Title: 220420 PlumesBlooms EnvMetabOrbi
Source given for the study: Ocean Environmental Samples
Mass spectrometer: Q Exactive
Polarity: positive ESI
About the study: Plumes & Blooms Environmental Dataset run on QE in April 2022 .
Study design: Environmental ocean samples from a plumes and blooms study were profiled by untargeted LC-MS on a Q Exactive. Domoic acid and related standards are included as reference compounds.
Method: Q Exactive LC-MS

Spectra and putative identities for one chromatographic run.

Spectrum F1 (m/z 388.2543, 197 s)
ABUNDANT (> 30 %) | 89.060 [C4H9O2+]; 133.086
LESS ABUNDANT (5–30 %) | 177.112 [C8H17O4+]; 371.228 [C16H35O9+ (loss of NH3)]
LOW ABUNDANCE (≤ 5 %) | 87.044
C16H34O9, seen as [M+NH4]+; assigned to Octaethylene glycol, OCCOCCOCCOCCOCCOCCOCCOCCO. Class: Organooxygen compounds.
Possible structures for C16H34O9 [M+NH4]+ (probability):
  Octaethylene glycol, OCCOCCOCCOCCOCCOCCOCCOCCO: 91%
  other: 9%

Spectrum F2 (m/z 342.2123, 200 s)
ABUNDANT (> 30 %) | 87.044 [C4H7O2+]
LESS ABUNDANT (5–30 %) | 89.060 [C4H9O2+]; 131.070 [C6H11O3+]; 133.086; 175.097 [C8H15O4+]; 219.123; 237.133 [C10H21O6+]; 239.149 [C10H23O6+]
C14H32NO8+; most likely C14H28O8 as [M+NH4]+. No structure assigned.
Possible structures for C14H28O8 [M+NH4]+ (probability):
  formylmethyl hexaethylene glycol, O=CCOCCOCCOCCOCCOCCOCCO: 34%
  O=C(O)CCCOCCOCCOCCOCCOCCO (in silico): 5%
  other: 61%

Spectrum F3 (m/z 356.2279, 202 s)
ABUNDANT (> 30 %) | 101.060 [C5H9O2+]
LESS ABUNDANT (5–30 %) | 83.049 [C5H7O+]; 87.044 [C4H7O2+]; 89.060 [C4H9O2+]; 133.086; 145.050 [C6H9O4+]; 145.086 [C7H13O3+]; 239.149 [C10H23O6+]
LOW ABUNDANCE (≤ 5 %) | 177.112
C15H34NO8+; most likely C15H30O8 as [M+NH4]+. No structure assigned. Class: Organooxygen compounds.
Possible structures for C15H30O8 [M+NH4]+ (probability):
  OCCOCCOCCOCCOCCOCCOCC1CO1: 12%
  O=CCCOCCOCCOCCOCCOCCOCCO (in silico): 6%
  CC(=O)COCCOCCOCCOCCOCCOCCO (in silico): 4%
  other: 78%

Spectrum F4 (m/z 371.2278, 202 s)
ABUNDANT (> 30 %) | 89.060 [C4H9O2+]; 133.086
LESS ABUNDANT (5–30 %) | 87.044 [C4H7O2+]; 177.112 [C8H17O4+]
LOW ABUNDANCE (≤ 5 %) | 371.228 [C16H35O9+ (precursor)]
Composition C16H35O9+; not identified further.

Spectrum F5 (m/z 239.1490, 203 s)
ABUNDANT (> 30 %) | 89.060 [C4H9O2+]; 133.086
LESS ABUNDANT (5–30 %) | 239.149 [C10H23O6+ (precursor)]
LOW ABUNDANCE (≤ 5 %) | 151.097; 177.113 [C8H17O4+ (loss of C2H6O2)]; 194.147; 195.123
Composition C10H23O6+; not identified further. Class: Organooxygen compounds.

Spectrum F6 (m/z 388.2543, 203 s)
ABUNDANT (> 30 %) | 89.060 [C4H9O2+]; 133.086
LESS ABUNDANT (5–30 %) | 177.112 [C8H17O4+]; 371.228 [C16H35O9+ (loss of NH3)]
LOW ABUNDANCE (≤ 5 %) | 87.044; 221.139; 283.175; 327.202
C16H34O9, seen as [M+NH4]+; assigned to Octaethylene glycol, OCCOCCOCCOCCOCCOCCOCCOCCO.
Possible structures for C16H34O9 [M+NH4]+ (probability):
  Octaethylene glycol, OCCOCCOCCOCCOCCOCCOCCOCCO: 91%
  other: 9%

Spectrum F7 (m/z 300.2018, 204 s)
ABUNDANT (> 30 %) | 87.044 [C4H7O2+]; 89.060 [C4H9O2+]; 131.070 [C6H11O3+]; 133.086; 283.175 [C12H27O7+ (loss of NH3)]
LESS ABUNDANT (5–30 %) | 103.075 [C5H11O2+]; 165.112 [C7H17O4+]; 175.097; 177.112; 251.149 [C11H23O6+ (loss of CH7NO)]
C12H30NO7+; most likely C12H26O7 as [M+NH4]+. No structure assigned.
Possible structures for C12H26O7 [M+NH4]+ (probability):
  COC(COCCOCCOCCOCCO)OC: 27%
  other: 73%

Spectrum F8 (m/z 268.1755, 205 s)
ABUNDANT (> 30 %) | 87.044 [C4H7O2+]; 89.060 [C4H9O2+]; 131.070 [C6H11O3+]
LESS ABUNDANT (5–30 %) | 103.075 [C5H11O2+]; 133.086; 175.097 [C8H15O4+ (loss of C3H11NO2)]; 177.112 [C8H17O4+ (loss of C3H9NO2)]; 219.123 [C10H19O5+ (loss of CH7NO)]; 251.149 [C11H23O6+ (loss of NH3)]; 268.175 [C11H26NO6+ (precursor)]
C11H26NO6+; most likely C11H22O6 as [M+NH4]+. No structure assigned.
Possible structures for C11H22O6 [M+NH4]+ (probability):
  COCCOCCOCCOCCOCC=O: 22%
  methyl 3-[2-[2-(2-methoxyethoxy)ethoxy]ethoxy]propanoate, COCCOCCOCCOCCC(=O)OC: 14%
  other: 64%

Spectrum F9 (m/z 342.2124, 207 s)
ABUNDANT (> 30 %) | 89.060 [C4H9O2+]; 133.086; 239.149 [C10H23O6+]
LESS ABUNDANT (5–30 %) | 87.044 [C4H7O2+]; 177.112 [C8H17O4+]
LOW ABUNDANCE (≤ 5 %) | 151.097 [C6H15O4+]; 195.123
C14H32NO8+; most likely C14H28O8 as [M+NH4]+. No structure assigned.
Possible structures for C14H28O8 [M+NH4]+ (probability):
  COC(=O)CCOCCOCCOCCOCCOCCO: 5%
  CC(C)(OCCOCCOCCOCCOCCO)C(=O)O (in silico): 4%
  formylmethyl hexaethylene glycol, O=CCOCCOCCOCCOCCOCCOCCO: 3%
  other: 88%

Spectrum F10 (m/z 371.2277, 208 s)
ABUNDANT (> 30 %) | 89.060 [C4H9O2+]; 133.086
LESS ABUNDANT (5–30 %) | 177.112 [C8H17O4+]
LOW ABUNDANCE (≤ 5 %) | 87.044 [C4H7O2+]; 371.228 [C16H35O9+ (precursor)]
Composition C16H35O9+; not identified further. Class: Organooxygen compounds.

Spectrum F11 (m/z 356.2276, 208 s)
ABUNDANT (> 30 %) | 89.060 [C4H9O2+]; 101.060 [C5H9O2+]; 133.086
LESS ABUNDANT (5–30 %) | 87.044 [C4H7O2+]; 145.050 [C6H9O4+]; 145.086 [C7H13O3+]; 177.112 [C8H17O4+]; 239.149 [C10H23O6+]; 339.202 [C15H31O8+ (loss of NH3)]; 356.228 [C15H34NO8+ (precursor)]
C15H34NO8+; most likely C15H30O8 as [M+NH4]+. No structure assigned. Class: Organooxygen compounds.
Possible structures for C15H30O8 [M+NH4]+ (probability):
  OCCOCCOCCOCCOCCOCCOCC1CO1: 12%
  O=CCCOCCOCCOCCOCCOCCOCCO (in silico): 6%
  CC(=O)COCCOCCOCCOCCOCCOCCO (in silico): 4%
  other: 78%

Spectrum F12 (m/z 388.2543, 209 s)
ABUNDANT (> 30 %) | 89.060 [C4H9O2+]; 133.086
LESS ABUNDANT (5–30 %) | 177.112 [C8H17O4+]; 371.228 [C16H35O9+ (loss of NH3)]
LOW ABUNDANCE (≤ 5 %) | 87.044 [C4H7O2+]; 283.175
C16H34O9, seen as [M+NH4]+; assigned to Octaethylene glycol, OCCOCCOCCOCCOCCOCCOCCOCCO. Class: Organooxygen compounds.
Possible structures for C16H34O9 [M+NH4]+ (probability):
  Octaethylene glycol, OCCOCCOCCOCCOCCOCCOCCOCCO: 91%
  other: 9%

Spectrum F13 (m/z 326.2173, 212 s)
ABUNDANT (> 30 %) | 87.044 [C4H7O2+]; 89.060 [C4H9O2+]; 115.075 [C6H11O2+]; 133.086; 239.149 [C10H23O6+ (loss of C4H9NO)]
LESS ABUNDANT (5–30 %) | 97.065 [C6H9O+]; 99.044 [C5H7O2+]; 115.039 [C5H7O3+]; 177.112 [C8H17O4+]; 195.123 [C8H19O5+]
C14H32NO7+; most likely C14H28O7 as [M+NH4]+. No structure assigned.
Possible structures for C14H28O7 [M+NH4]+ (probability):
  CC(=O)CCOCCOCCOCCOCCOCCO: 16%
  other: 84%

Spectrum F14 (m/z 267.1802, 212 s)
ABUNDANT (> 30 %) | 89.060 [C4H9O2+]; 133.086
LESS ABUNDANT (5–30 %) | 87.044 [C4H7O2+]; 103.075 [C5H11O2+]; 147.102 [C7H15O3+]
LOW ABUNDANCE (≤ 5 %) | 151.097 [C6H15O4+]; 267.182 [C12H27O6+ (precursor)]
C12H27O6+; most likely C12H26O6 as [M+H]+. No structure assigned. Class: Organooxygen compounds.
Possible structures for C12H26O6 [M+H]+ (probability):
  CC(CO)OCC(C)OCCOCCOCCO (in silico): 8%
  CC(CO)OC(C)COCCOCCOCCO (in silico): 4%
  CC(O)COC(C)COCCOCCOCCO (in silico): 3%
  other: 85%

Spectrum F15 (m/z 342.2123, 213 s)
ABUNDANT (> 30 %) | 87.044 [C4H7O2+]; 89.060 [C4H9O2+]; 133.086; 239.149 [C10H23O6+]
LESS ABUNDANT (5–30 %) | 175.096 [C8H15O4+]; 177.112 [C8H17O4+]
LOW ABUNDANCE (≤ 5 %) | 151.096 [C6H15O4+]; 195.123; 263.149; 297.191
C14H32NO8+; most likely C14H28O8 as [M+NH4]+. No structure assigned.
Possible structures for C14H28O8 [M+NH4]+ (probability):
  COC(=O)CCOCCOCCOCCOCCOCCO: 5%
  CC(C)(OCCOCCOCCOCCOCCO)C(=O)O (in silico): 4%
  formylmethyl hexaethylene glycol, O=CCOCCOCCOCCOCCOCCOCCO: 3%
  other: 88%

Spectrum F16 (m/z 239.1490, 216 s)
ABUNDANT (> 30 %) | 89.060 [C4H9O2+]; 133.086
LESS ABUNDANT (5–30 %) | 239.149 [C10H23O6+ (precursor)]
LOW ABUNDANCE (≤ 5 %) | 151.097; 177.112 [C8H17O4+ (loss of C2H6O2)]
Composition C10H23O6+; not identified further. Class: Organooxygen compounds. May be an in-source fragment of F15.

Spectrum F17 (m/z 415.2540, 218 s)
ABUNDANT (> 30 %) | 89.060 [C4H9O2+]; 133.086
LESS ABUNDANT (5–30 %) | 87.044 [C4H7O2+]; 177.112 [C8H17O4+]
Tentative: Nonaethylene glycol (C18H38O10, [M+H]+), OCCOCCOCCOCCOCCOCCOCCOCCOCCO, or a close isomer. Class: Organic oxygen compounds > Organooxygen compounds.

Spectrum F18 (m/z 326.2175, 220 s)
ABUNDANT (> 30 %) | 89.060 [C4H9O2+]; 115.075 [C6H11O2+]; 133.086; 239.149 [C10H23O6+ (loss of C4H9NO)]
LESS ABUNDANT (5–30 %) | 87.044 [C4H7O2+]; 99.044 [C5H7O2+]; 151.097 [C6H15O4+]; 159.065 [C7H11O4+]; 177.112 [C8H17O4+]; 195.123 [C8H19O5+]
C14H32NO7+; most likely C14H28O7 as [M+NH4]+. No structure assigned.
Possible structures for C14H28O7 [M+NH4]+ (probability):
  CC(=O)CCOCCOCCOCCOCCOCCO: 16%
  other: 84%

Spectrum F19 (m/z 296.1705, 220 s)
ABUNDANT (> 30 %) | 87.044 [C4H7O2+]; 89.060 [C4H9O2+]; 107.070 [C4H11O3+]
LESS ABUNDANT (5–30 %) | 104.071; 131.070 [C6H11O3+]; 219.123 [C10H19O5+ (loss of C2H7NO2)]; 237.133 [C10H21O6+ (loss of C2H5NO)]; 296.171 [C12H26NO7+ (precursor)]
LOW ABUNDANCE (≤ 5 %) | 193.107 [C8H17O5+]; 261.133 [C12H21O6+ (loss of H2O + NH3)]
Composition C12H26NO7+; not identified further.

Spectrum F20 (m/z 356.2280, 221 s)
ABUNDANT (> 30 %) | 87.044 [C4H7O2+]; 89.060 [C4H9O2+]; 131.070 [C6H11O3+]; 133.086
LESS ABUNDANT (5–30 %) | 103.039 [C4H7O3+]; 117.055 [C5H9O3+]; 145.086 [C7H13O3+]; 175.097 [C8H15O4+]; 253.128 [C10H21O7+]; 356.228 [C15H34NO8+ (precursor)]
C15H34NO8+; most likely C15H30O8 as [M+NH4]+. No structure assigned.
Possible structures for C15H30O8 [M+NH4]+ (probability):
  COCCOCCOCCOCCOCCOCCC(=O)OC: 22%
  COCCOCCOCCOCCOCCOCCOCC=O: 4%
  other: 74%

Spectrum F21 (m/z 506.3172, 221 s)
ABUNDANT (> 30 %) | 89.060 [C4H9O2+]; 133.086
LESS ABUNDANT (5–30 %) | 87.044 [C4H7O2+]; 101.060 [C5H9O2+]; 131.070 [C6H11O3+]; 145.086 [C7H13O3+]; 177.112 [C8H17O4+]; 239.149 [C10H23O6+]; 489.291 [C21H45O12+ (loss of NH3)]
LOW ABUNDANCE (≤ 5 %) | 415.257
C21H48NO12+; most likely C21H44O12 as [M+NH4]+. No structure assigned.
Possible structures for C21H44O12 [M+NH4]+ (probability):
  OCCOCCOCCOCCOCCOCC(O)COCCOCCOCCOCCO (in silico): 6%
  OCCOCCOCCOCCOCCOCCOCC(O)COCCOCCOCCO (in silico): 6%
  other: 88%

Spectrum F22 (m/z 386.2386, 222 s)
ABUNDANT (> 30 %) | 87.044 [C4H7O2+]
LESS ABUNDANT (5–30 %) | 89.060 [C4H9O2+]; 131.070 [C6H11O3+]; 133.086; 175.097 [C8H15O4+]; 219.123; 283.175 [C12H27O7+]
LOW ABUNDANCE (≤ 5 %) | 148.097; 237.133; 263.149
C16H36NO9+; most likely C16H32O9 as [M+NH4]+. No structure assigned.
Possible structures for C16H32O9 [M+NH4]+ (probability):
  CC(=O)OCCOCCOCCOCCOCCOCCOCCO (in silico): 7%
  COC(=O)CCOCCOCCOCCOCCOCCOCCO: 3%
  other: 90%

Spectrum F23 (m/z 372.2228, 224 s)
ABUNDANT (> 30 %) | 89.060 [C4H9O2+]; 133.086; 327.201 [C14H31O8+ (loss of CH3NO)]
LESS ABUNDANT (5–30 %) | 87.044 [C4H7O2+]; 131.070 [C6H11O3+]; 175.097 [C8H15O4+]; 177.112 [C8H17O4+]; 195.123 [C8H19O5+]; 239.149 [C10H23O6+]; 355.196 [C15H31O9+ (loss of NH3)]
C15H34NO9+; most likely C15H30O9 as [M+NH4]+. No structure assigned. Class: Carboxylic acids and derivatives.
Possible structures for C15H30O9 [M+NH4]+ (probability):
  O=C(O)CCOCCOCCOCCOCCOCCOCCO: 43%
  COC(=O)COCCOCCOCCOCCOCCOCCO: 9%
  other: 48%

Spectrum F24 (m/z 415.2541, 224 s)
ABUNDANT (> 30 %) | 89.060 [C4H9O2+]; 133.086
LESS ABUNDANT (5–30 %) | 87.044 [C4H7O2+]; 177.112 [C8H17O4+]
Level 3: C18H38O10 | [M+H]+ | Nonaethylene glycol or isomer | OCCOCCOCCOCCOCCOCCOCCOCCOCCO. (Organic oxygen compounds > Organooxygen compounds)

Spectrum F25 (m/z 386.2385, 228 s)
ABUNDANT (> 30 %) | 89.060 [C4H9O2+]; 133.086; 283.175 [C12H27O7+]
LESS ABUNDANT (5–30 %) | 87.044 [C4H7O2+]; 177.112 [C8H17O4+]
LOW ABUNDANCE (≤ 5 %) | 131.070 [C6H11O3+]; 195.123 [C8H19O5+]; 239.149 [C10H23O6+]
C16H36NO9+; most likely C16H32O9 as [M+NH4]+. No structure assigned.
Possible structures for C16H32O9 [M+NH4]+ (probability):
  COC(=O)CCOCCOCCOCCOCCOCCOCCO: 11%
  other: 89%

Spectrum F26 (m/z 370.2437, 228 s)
ABUNDANT (> 30 %) | 87.044 [C4H7O2+]; 89.060 [C4H9O2+]; 133.086
LESS ABUNDANT (5–30 %) | 115.039 [C5H7O3+]; 115.075 [C6H11O2+]; 159.065 [C7H11O4+]; 177.112 [C8H17O4+]; 239.149 [C10H23O6+]; 283.175 [C12H27O7+ (loss of C4H9NO)]; 370.243 [C16H36NO8+ (precursor)]
C16H36NO8+; most likely C16H32O8 as [M+NH4]+. No structure assigned.

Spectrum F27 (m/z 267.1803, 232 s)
ABUNDANT (> 30 %) | 89.060 [C4H9O2+]; 117.091 [C6H13O2+]; 133.086
LESS ABUNDANT (5–30 %) | 80.948; 99.044 [C5H7O2+]; 123.080 [C8H11O+]; 161.117 [C8H17O3+]; 244.086; 249.148; 267.181 [C12H27O6+ (precursor)]
C12H27O6+; most likely C12H26O6 as [M+H]+. No structure assigned. Class: Organooxygen compounds.
Possible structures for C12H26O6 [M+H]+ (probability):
  3,6,9,12,15-Pentaoxaheptadecan-1-ol, CCOCCOCCOCCOCCOCCO: 35%
  other: 65%

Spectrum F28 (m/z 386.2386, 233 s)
ABUNDANT (> 30 %) | 89.060 [C4H9O2+]; 133.086; 283.175 [C12H27O7+]
LESS ABUNDANT (5–30 %) | 87.044 [C4H7O2+]; 177.112 [C8H17O4+]
LOW ABUNDANCE (≤ 5 %) | 131.070 [C6H11O3+]; 195.123 [C8H19O5+]; 239.149
C16H36NO9+; most likely C16H32O9 as [M+NH4]+. No structure assigned.
Possible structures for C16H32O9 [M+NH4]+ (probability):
  COC(=O)CCOCCOCCOCCOCCOCCOCCO: 11%
  other: 89%

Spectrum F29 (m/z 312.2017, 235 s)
ABUNDANT (> 30 %) | 87.044 [C4H7O2+]
LESS ABUNDANT (5–30 %) | 89.060 [C4H9O2+]; 131.070 [C6H11O3+]; 175.097; 219.123 [C10H19O5+ (loss of C3H11NO2)]; 312.202 [C13H30NO7+ (precursor)]
LOW ABUNDANCE (≤ 5 %) | 101.060; 133.086; 263.149 [C12H23O6+ (loss of CH7NO)]; 280.176
C13H30NO7+; most likely C13H26O7 as [M+NH4]+. No structure assigned.
Possible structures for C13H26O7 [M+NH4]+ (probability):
  COCCOCCOCCOCCOCCOC(C)=O: 18%
  2-methoxy-1,4,7,10,13,16-hexaoxacyclooctadecane, COC1COCCOCCOCCOCCOCCO1: 7%
  COCCOCCOCCOCCOCCOCC=O: 3%
  other: 72%

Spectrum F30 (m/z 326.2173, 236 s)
ABUNDANT (> 30 %) | 89.060 [C4H9O2+]; 133.086; 326.217 [C14H32NO7+ (precursor)]
LESS ABUNDANT (5–30 %) | 87.044 [C4H7O2+]; 115.075 [C6H11O2+]; 177.112 [C8H17O4+]; 309.191 [C14H29O7+ (loss of NH3)]
LOW ABUNDANCE (≤ 5 %) | 221.138 [C10H21O5+]
C14H32NO7+; most likely C14H28O7 as [M+NH4]+. No structure assigned.
Possible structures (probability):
  21-Crown-7, C1COCCOCCOCCOCCOCCOCCO1 as [M+NH4]+: 45%
  C=COCCOCCOCCOCCOCCOCCO as [M+NH4]+: 12%
  2-methyl-1,3,6,9,12,15,18-heptaoxacycloicosane, CC1OCCOCCOCCOCCOCCOCCO1 as [M+NH4]+: 7%
  NCCOCCOCCOCCOCCOCCOCCO as [M+H]+: 3%
  other: 33%

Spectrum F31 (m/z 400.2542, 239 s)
ABUNDANT (> 30 %) | 87.044 [C4H7O2+]; 89.060 [C4H9O2+]; 101.060 [C5H9O2+]; 133.086; 145.086 [C7H13O3+]
LESS ABUNDANT (5–30 %) | 103.039 [C4H7O3+]; 131.070 [C6H11O3+]; 175.097 [C8H15O4+]; 177.112 [C8H17O4+]; 383.228 [C17H35O9+ (loss of NH3)]
C17H38NO9+; most likely C17H34O9 as [M+NH4]+. No structure assigned.

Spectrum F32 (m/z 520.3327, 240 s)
ABUNDANT (> 30 %) | 89.060 [C4H9O2+]; 133.086
LESS ABUNDANT (5–30 %) | 87.044 [C4H7O2+]; 177.112 [C8H17O4+]; 503.306 [C22H47O12+ (loss of NH3)]
LOW ABUNDANCE (≤ 5 %) | 131.070 [C6H11O3+]; 221.138 [C10H21O5+]
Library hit: undecaethylene glycol; C22H46O12; [M+NH4]+; C(O)COCCOCCOCCOCCOCCOCCOCCOCCOCCOCCO.

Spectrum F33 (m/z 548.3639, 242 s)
ABUNDANT (> 30 %) | 89.060 [C4H9O2+]; 133.086
LESS ABUNDANT (5–30 %) | 87.044 [C4H7O2+]; 177.112 [C8H17O4+]; 503.306 [C22H47O12+ (loss of C2H7N)]; 548.364 [C24H54NO12+ (precursor)]
LOW ABUNDANCE (≤ 5 %) | 99.044; 131.070 [C6H11O3+]; 221.139; 283.175
C24H54NO12+; most likely C24H50O12 as [M+NH4]+. No structure assigned. Class: Organooxygen compounds.
Possible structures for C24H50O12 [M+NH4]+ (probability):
  CCOCCOCCOCCOCCOCCOCCOCCOCCOCCOCCOCCO (in silico): 13%
  other: 87%

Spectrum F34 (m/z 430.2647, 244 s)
ABUNDANT (> 30 %) | 89.060 [C4H9O2+]; 133.086; 327.202 [C14H31O8+]
LESS ABUNDANT (5–30 %) | 87.044 [C4H7O2+]; 177.112 [C8H17O4+]
LOW ABUNDANCE (≤ 5 %) | 131.070; 221.138 [C10H21O5+]; 239.149 [C10H23O6+]; 283.175 [C12H27O7+]
C18H40NO10+; most likely C18H36O10 as [M+NH4]+. No structure assigned. Class: Organooxygen compounds.
Possible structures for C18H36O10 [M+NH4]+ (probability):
  COC(=O)CCOCCOCCOCCOCCOCCOCCOCCO: 10%
  O=C(O)CCCOCCOCCOCCOCCOCCOCCOCCO (in silico): 6%
  CC(=O)C(O)COCCOCCOCCOCCOCCOCCOCCO (in silico): 3%
  other: 81%

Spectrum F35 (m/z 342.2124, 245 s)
ABUNDANT (> 30 %) | 87.044 [C4H7O2+]; 89.060 [C4H9O2+]; 99.044 [C5H7O2+]; 131.070 [C6H11O3+]; 133.086
LESS ABUNDANT (5–30 %) | 103.075 [C5H11O2+]; 117.055 [C5H9O3+]; 175.097 [C8H15O4+]; 239.149 [C10H23O6+]; 342.212 [C14H32NO8+ (precursor)]
C14H32NO8+; most likely C14H28O8 as [M+NH4]+. No structure assigned.
Possible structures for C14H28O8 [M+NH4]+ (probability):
  COC(=O)CCOCCOCCOCCOCCOCCO: 23%
  other: 77%

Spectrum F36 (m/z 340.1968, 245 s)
ABUNDANT (> 30 %) | 87.044 [C4H7O2+]; 89.060 [C4H9O2+]; 151.097 [C6H15O4+]
LESS ABUNDANT (5–30 %) | 85.065 [C5H9O+]; 104.071; 131.070 [C6H11O3+]; 133.086; 173.081 [C8H13O4+]; 175.097 [C8H15O4+]; 340.197 [C14H30NO8+ (precursor)]
C14H30NO8+; most likely C14H26O8 as [M+NH4]+. No structure assigned.

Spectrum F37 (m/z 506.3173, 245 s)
ABUNDANT (> 30 %) | 87.044 [C4H7O2+]; 89.060 [C4H9O2+]; 131.070 [C6H11O3+]; 133.086; 239.149 [C10H23O6+]
LESS ABUNDANT (5–30 %) | 103.075 [C5H11O2+]; 175.097 [C8H15O4+]; 177.112 [C8H17O4+]; 207.123 [C9H19O5+]; 283.175 [C12H27O7+]
C21H48NO12+; most likely C21H44O12 as [M+NH4]+. No structure assigned. Class: Organooxygen compounds.

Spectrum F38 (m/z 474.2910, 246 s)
ABUNDANT (> 30 %) | 87.044 [C4H7O2+]
LESS ABUNDANT (5–30 %) | 131.070 [C6H11O3+]; 175.097 [C8H15O4+]; 219.123 [C10H19O5+]; 239.149 [C10H23O6+]
LOW ABUNDANCE (≤ 5 %) | 89.060; 236.149 [C10H22NO5+]; 263.149
C20H44NO11+; most likely C20H40O11 as [M+NH4]+. No structure assigned. Class: Organooxygen compounds.
Possible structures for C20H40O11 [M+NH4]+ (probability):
  CC(=O)OCCOCCOCCOCCOCCOCCOCCOCCOCCO (in silico): 23%
  other: 77%
